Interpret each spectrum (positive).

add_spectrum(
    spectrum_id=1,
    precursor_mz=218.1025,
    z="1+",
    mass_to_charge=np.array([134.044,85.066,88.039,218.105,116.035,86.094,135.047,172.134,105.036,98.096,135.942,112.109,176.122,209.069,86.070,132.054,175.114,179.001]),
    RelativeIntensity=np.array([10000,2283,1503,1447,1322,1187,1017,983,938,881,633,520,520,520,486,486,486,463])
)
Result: Fragments: 134.044 C4H8NO4+, 116.035 C4H6NO3+, 88.039 C3H6NO2+. Ion C9H16NO5+, likely [M+H]+ of C9H15NO5; structure open. Retention time: 2.6 min.
Chance of each structure for C9H15NO5 [M+H]+: 20% 2-(pentanoylamino)butanedioic acid, CCCCC(=O)NC(CC(=O)O)C(=O)O (in silico) | 7% 2-(3-methylbutanoylamino)butanedioic acid, CC(C)CC(=O)NC(CC(=O)O)C(=O)O | 73% not listed

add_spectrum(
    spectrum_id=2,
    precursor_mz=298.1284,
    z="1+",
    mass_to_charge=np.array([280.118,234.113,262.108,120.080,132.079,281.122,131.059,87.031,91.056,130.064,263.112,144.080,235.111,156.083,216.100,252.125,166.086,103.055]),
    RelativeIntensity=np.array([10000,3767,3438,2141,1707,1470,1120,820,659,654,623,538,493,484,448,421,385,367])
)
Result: Ion C14H20NO6+, likely [M+H]+ of C14H19NO6; structure open. Likely class: Carboxylic acids and derivatives. Retention time: 2.0 min.
Chance of each structure for C14H19NO6 [M+H]+: 24% O=C(O)C(Cc1ccccc1)NCC1(O)OCC(O)C1O | 19% O=C(O)C(Cc1ccccc1)NCC(=O)C(O)C(O)CO | 57% not listed

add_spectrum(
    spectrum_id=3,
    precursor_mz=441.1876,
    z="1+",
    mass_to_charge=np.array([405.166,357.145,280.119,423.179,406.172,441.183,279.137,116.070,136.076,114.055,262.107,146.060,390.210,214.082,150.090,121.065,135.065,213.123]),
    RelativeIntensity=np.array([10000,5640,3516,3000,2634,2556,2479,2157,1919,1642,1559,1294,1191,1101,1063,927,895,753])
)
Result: Assigned ions: 405.166 C20H25N2O7+, 357.145 C19H21N2O5+, 136.076 C8H10NO+, 116.070 C5H10NO2+. Ion C20H29N2O9+, likely [M+H]+ of C20H28N2O9; structure open. Retention time: 2.6 min.
Chance of each structure for C20H28N2O9 [M+H]+: 7% O=C(CNC(Cc1ccc(O)cc1)C(=O)N1CCCC1C(=O)O)C(O)C(O)C(O)CO (in silico) | 6% O=C(O)C1CCCN1C(=O)C(Cc1ccc(O)cc1)NCC1(O)OC(CO)C(O)C1O (in silico) | 87% not listed

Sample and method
Sample origin: Homo sapiens
MS platform: maXis
Extract: ethanol extraction
Material: stool
Recent antibiotic use: <6 months
Project: CMI - UVA Fecal Metabolomics 10.11.2018
Tags: CMI, GNPS, Fecal, Metabolomics
